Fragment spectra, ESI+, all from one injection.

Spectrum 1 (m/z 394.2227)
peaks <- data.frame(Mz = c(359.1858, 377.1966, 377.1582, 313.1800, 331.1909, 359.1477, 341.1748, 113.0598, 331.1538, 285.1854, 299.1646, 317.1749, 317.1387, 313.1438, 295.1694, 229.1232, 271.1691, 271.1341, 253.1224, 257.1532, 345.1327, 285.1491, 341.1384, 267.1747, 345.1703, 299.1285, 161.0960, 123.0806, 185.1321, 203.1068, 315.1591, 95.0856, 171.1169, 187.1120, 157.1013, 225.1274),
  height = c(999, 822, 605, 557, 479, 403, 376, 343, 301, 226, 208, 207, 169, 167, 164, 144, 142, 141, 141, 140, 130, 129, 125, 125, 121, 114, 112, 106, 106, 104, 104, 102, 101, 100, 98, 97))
Peaks explained: 377.1966 C21H29O6+, 359.1858 C21H27O5+. C21H32NO6+; most likely C21H28O6 as [M+NH4]+. No structure assigned. Estimated probability 0.95. RT 7.5 min.

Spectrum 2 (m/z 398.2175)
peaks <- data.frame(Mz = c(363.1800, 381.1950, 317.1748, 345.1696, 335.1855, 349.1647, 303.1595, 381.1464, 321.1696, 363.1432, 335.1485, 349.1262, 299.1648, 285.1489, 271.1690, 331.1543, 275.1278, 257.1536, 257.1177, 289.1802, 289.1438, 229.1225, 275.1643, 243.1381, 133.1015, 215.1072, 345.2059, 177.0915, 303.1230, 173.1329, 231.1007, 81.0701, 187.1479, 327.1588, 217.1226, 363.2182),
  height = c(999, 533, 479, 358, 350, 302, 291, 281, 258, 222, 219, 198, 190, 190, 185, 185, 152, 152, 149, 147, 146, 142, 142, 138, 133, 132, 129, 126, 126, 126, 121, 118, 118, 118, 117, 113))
Fragments: 363.1800 C20H27O6+, 345.1696 C20H25O5+, 335.1855 C19H27O5+, 317.1748 C19H25O4+. C20H32NO7+; most likely C20H28O7 as [M+NH4]+. No structure assigned. Estimated probability 0.92. RT 7.6 min.

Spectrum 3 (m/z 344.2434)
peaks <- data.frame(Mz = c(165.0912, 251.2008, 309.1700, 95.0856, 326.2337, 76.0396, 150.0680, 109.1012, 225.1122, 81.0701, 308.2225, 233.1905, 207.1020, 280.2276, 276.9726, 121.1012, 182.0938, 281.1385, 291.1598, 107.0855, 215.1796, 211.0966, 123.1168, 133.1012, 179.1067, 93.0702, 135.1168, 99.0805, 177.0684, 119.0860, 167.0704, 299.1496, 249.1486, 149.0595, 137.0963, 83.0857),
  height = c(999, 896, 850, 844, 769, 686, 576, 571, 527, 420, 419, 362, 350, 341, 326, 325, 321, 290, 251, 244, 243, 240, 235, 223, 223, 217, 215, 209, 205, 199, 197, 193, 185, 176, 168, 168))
Peaks explained: 326.2337 C18H32NO4+, 251.2008 C16H27O2+, 165.0912 C10H13O2+, 95.0856 C7H11+. C18H34NO5+; most likely C18H33NO5 as [M+H]+. No structure assigned. Estimated probability 0.95. RT 7.6 min.

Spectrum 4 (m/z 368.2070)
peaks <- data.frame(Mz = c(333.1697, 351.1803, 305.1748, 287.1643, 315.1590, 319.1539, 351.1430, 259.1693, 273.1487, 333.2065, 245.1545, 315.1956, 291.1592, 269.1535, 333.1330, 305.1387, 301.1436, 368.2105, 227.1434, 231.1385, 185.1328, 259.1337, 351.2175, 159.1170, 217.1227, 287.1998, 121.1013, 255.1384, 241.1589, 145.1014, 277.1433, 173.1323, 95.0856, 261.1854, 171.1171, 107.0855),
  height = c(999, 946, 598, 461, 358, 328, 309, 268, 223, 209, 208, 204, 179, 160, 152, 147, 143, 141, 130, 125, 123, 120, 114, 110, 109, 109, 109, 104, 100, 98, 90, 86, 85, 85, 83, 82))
Fragment formulas: 351.1803 C19H27O6+, 333.1697 C19H25O5+, 305.1748 C18H25O4+, 287.1643 C18H23O3+. C19H30NO6+; most likely C19H26O6 as [M+NH4]+. No structure assigned. Estimated probability 0.96. RT 7.6 min.

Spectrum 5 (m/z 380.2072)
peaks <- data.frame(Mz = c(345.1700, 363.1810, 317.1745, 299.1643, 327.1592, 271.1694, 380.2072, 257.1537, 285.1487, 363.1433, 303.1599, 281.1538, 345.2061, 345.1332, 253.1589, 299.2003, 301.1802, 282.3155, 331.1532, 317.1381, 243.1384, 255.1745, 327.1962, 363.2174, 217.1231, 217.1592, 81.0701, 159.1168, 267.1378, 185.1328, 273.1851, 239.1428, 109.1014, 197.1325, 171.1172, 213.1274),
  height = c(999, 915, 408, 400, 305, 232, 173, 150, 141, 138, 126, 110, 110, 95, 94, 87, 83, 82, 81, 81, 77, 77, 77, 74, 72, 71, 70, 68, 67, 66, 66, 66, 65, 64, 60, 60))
Peaks explained: 363.1810 C20H27O6+, 345.1700 C20H25O5+, 327.1592 C20H23O4+, 317.1745 C19H25O4+, 299.1643 C19H23O3+, 271.1694 C18H23O2+. C20H30NO6+; most likely C20H26O6 as [M+NH4]+. No structure assigned. Estimated probability 0.97. RT 7.6 min.

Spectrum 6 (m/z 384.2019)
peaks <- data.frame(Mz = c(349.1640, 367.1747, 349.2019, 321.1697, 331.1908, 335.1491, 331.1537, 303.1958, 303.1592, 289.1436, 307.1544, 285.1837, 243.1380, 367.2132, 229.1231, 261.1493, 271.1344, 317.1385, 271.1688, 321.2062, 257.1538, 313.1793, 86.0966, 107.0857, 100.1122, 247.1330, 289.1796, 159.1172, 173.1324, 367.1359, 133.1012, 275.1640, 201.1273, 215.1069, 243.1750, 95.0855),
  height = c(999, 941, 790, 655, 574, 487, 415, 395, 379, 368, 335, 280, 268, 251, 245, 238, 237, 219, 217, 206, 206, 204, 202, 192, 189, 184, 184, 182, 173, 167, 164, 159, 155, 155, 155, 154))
Composition C19H30NO7+; not identified further. Estimated probability 1.00. RT 7.6 min.

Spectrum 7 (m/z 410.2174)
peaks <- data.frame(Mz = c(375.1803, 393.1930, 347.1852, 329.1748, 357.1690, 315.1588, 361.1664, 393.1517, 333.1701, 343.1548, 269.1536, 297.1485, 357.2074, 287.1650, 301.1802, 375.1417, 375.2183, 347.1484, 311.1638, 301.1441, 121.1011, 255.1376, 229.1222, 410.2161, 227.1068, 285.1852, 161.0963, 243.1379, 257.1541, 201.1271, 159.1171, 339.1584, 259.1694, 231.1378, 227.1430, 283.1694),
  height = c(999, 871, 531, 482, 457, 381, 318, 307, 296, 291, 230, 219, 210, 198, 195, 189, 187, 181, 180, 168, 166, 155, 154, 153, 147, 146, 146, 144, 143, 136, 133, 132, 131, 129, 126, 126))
Main product ions: 375.1803 C21H27O6+, 347.1852 C20H27O5+. C21H32NO7+; most likely C21H28O7 as [M+NH4]+. No structure assigned. Estimated probability 0.96. RT 7.6 min.

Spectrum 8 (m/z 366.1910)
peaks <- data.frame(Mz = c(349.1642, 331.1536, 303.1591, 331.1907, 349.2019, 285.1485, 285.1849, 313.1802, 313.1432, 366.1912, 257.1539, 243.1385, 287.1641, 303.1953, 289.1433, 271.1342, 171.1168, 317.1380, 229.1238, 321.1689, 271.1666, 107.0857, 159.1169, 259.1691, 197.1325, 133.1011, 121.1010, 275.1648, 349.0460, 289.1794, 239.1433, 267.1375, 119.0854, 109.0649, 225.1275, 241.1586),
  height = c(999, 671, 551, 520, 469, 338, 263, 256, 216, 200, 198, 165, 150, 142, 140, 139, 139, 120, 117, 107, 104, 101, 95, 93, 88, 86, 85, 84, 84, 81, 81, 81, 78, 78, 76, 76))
Fragments: 349.1642 C19H25O6+, 331.1536 C19H23O5+, 303.1591 C18H23O4+, 285.1485 C18H21O3+. C19H28NO6+; most likely C19H24O6 as [M+NH4]+. No structure assigned. Estimated probability 0.97. RT 7.6 min.

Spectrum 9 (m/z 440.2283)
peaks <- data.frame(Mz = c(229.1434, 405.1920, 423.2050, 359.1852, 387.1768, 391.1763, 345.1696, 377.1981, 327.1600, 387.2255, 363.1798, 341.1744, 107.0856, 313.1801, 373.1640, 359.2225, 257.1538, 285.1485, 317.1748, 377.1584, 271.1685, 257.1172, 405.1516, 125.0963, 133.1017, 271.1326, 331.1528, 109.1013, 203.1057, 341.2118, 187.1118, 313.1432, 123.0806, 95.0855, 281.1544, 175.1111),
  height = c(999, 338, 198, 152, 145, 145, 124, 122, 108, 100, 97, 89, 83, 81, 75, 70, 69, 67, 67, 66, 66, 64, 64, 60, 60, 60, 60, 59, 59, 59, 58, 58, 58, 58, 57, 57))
Main product ions: 405.1920 C22H29O7+, 391.1763 C21H27O7+, 359.1852 C21H27O5+, 229.1434 C12H21O4+. C22H34NO8+; most likely C22H30O8 as [M+NH4]+. No structure assigned. Estimated probability 0.95. RT 7.6 min.

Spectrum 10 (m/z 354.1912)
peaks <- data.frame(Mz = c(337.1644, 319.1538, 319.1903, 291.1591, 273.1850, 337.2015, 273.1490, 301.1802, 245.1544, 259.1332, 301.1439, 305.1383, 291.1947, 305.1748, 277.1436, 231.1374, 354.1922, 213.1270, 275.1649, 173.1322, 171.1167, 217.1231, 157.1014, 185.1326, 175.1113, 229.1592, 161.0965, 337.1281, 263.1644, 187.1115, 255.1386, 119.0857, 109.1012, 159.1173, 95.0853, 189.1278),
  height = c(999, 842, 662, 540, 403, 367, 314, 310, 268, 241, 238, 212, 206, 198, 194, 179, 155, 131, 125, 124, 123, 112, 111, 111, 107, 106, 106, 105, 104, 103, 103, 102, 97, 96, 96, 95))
Main product ions: 337.1644 C18H25O6+, 319.1538 C18H23O5+, 291.1591 C17H23O4+, 273.1490 C17H21O3+, 259.1332 C16H19O3+, 245.1544 C16H21O2+. C18H28NO6+; most likely C18H24O6 as [M+NH4]+. No structure assigned. Estimated probability 0.94. RT 7.6 min.

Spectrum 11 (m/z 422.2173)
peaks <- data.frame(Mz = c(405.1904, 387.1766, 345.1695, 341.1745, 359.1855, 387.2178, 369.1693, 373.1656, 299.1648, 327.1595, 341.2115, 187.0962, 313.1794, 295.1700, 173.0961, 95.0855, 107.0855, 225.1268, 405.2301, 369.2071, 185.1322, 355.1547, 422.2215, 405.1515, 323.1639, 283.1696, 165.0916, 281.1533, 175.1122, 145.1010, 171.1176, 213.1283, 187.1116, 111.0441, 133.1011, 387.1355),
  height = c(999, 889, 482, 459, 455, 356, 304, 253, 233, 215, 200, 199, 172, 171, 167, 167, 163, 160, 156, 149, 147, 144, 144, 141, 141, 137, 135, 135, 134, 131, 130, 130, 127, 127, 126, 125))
Fragment formulas: 405.1904 C22H29O7+, 373.1656 C21H25O6+, 369.1693 C22H25O5+, 359.1855 C21H27O5+, 345.1695 C20H25O5+, 341.1745 C21H25O4+. C22H32NO7+; most likely C22H28O7 as [M+NH4]+. No structure assigned. Estimated probability 0.94. RT 7.6 min.

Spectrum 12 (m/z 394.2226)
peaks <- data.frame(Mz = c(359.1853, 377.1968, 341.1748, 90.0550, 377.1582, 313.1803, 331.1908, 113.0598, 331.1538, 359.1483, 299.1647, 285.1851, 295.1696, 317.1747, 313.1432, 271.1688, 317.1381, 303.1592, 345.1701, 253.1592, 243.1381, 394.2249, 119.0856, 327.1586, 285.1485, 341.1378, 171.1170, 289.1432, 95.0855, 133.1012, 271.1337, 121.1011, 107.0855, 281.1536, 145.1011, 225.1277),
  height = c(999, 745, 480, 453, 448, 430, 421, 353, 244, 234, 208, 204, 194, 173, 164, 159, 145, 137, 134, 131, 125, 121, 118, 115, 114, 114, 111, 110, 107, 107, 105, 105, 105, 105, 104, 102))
Fragments: 377.1968 C21H29O6+, 359.1853 C21H27O5+, 341.1748 C21H25O4+. Composition C21H32NO6+; not identified further. Estimated probability 1.00. RT 7.6 min.

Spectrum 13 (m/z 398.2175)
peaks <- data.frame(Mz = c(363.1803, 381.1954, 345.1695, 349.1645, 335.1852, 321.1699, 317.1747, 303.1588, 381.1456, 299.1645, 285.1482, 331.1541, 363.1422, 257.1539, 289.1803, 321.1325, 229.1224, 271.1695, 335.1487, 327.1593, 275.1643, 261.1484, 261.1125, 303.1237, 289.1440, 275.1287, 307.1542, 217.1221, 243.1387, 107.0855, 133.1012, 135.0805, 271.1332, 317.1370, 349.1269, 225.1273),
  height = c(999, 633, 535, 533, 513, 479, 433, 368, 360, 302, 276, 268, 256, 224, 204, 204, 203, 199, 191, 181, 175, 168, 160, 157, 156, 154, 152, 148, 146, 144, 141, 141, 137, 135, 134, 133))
Fragments: 363.1803 C20H27O6+, 349.1645 C19H25O6+, 345.1695 C20H25O5+. C20H32NO7+; most likely C20H28O7 as [M+NH4]+. No structure assigned. Estimated probability 0.97. RT 7.7 min.

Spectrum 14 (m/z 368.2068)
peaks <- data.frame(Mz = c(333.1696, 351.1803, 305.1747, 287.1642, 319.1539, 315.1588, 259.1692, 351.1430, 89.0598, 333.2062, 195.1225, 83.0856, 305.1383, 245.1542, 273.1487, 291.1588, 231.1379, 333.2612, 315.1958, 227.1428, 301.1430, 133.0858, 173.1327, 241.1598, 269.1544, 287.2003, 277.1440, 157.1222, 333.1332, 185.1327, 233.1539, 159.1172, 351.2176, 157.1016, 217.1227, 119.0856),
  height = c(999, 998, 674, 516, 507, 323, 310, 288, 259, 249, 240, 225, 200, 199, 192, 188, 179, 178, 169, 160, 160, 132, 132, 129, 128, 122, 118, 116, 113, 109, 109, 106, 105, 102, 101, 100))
Fragments: 351.1803 C19H27O6+, 333.1696 C19H25O5+, 305.1747 C18H25O4+, 287.1642 C18H23O3+. C19H30NO6+; most likely C19H26O6 as [M+NH4]+. No structure assigned. Estimated probability 0.94. RT 7.7 min.

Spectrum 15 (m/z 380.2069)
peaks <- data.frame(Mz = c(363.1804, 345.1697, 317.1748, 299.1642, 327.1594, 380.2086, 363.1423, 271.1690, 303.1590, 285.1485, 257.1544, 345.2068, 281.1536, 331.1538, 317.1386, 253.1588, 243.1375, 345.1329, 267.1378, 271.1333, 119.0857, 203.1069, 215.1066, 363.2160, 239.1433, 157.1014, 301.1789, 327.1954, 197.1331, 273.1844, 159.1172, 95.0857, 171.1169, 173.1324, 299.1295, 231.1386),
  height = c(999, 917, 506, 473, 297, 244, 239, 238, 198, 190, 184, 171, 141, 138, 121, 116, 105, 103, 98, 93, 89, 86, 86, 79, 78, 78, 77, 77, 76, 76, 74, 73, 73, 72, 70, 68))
Fragment formulas: 363.1804 C20H27O6+, 345.1697 C20H25O5+, 327.1594 C20H23O4+, 317.1748 C19H25O4+, 299.1642 C19H23O3+, 271.1690 C18H23O2+. C20H30NO6+; most likely C20H26O6 as [M+NH4]+. No structure assigned. Estimated probability 0.98. RT 7.7 min.

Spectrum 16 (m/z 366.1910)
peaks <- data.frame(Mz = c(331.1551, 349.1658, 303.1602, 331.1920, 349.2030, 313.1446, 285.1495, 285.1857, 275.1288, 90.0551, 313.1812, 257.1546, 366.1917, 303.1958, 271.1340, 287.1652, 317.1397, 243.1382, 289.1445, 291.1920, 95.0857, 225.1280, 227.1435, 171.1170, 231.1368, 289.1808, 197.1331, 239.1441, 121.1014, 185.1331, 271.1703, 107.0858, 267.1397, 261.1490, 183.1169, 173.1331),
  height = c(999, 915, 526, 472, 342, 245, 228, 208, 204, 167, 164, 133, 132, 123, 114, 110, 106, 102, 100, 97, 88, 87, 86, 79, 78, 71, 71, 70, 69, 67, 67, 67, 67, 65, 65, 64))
Main product ions: 349.1658 C19H25O6+, 331.1551 C19H23O5+, 313.1446 C19H21O4+, 303.1602 C18H23O4+. Composition C19H28NO6+; not identified further. Estimated probability 1.00. RT 7.7 min.

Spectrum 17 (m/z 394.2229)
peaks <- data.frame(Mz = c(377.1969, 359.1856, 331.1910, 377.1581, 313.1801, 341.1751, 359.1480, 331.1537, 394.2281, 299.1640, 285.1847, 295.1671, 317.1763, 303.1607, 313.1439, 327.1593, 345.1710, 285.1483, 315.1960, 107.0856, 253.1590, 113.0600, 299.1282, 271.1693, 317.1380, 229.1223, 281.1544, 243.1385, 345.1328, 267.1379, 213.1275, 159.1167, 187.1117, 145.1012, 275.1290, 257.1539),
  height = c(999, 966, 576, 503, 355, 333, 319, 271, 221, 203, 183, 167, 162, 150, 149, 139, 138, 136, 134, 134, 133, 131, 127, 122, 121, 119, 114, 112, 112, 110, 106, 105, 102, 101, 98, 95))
Assigned ions: 377.1969 C21H29O6+, 359.1856 C21H27O5+, 341.1751 C21H25O4+, 331.1910 C20H27O4+, 331.1537 C19H23O5+, 313.1801 C20H25O3+. C21H32NO6+; most likely C21H28O6 as [M+NH4]+. No structure assigned. Estimated probability 0.97. RT 7.7 min.

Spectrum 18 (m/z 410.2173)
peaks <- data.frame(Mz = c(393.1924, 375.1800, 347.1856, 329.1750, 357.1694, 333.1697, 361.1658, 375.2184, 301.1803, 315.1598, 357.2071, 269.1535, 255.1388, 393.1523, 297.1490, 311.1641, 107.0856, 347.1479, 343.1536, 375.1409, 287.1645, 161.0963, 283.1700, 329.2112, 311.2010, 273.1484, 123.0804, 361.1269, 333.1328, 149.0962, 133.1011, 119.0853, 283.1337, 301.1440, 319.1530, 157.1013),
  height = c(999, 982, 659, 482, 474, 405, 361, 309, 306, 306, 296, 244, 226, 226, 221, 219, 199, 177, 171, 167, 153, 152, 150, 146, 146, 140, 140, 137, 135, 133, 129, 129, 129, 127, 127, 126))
Peaks explained: 393.1924 C21H29O7+, 375.1800 C21H27O6+, 347.1856 C20H27O5+, 329.1750 C20H25O4+. C21H32NO7+; most likely C21H28O7 as [M+NH4]+. No structure assigned. Estimated probability 0.95. RT 7.8 min.

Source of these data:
Source given for the study: Ocean Environmental Samples
Acquired on: Q Exactive
Sample metadata: method: Q Exactive LC-MS
Title: 220420 PlumesBlooms EnvMetabOrbi
MassIVE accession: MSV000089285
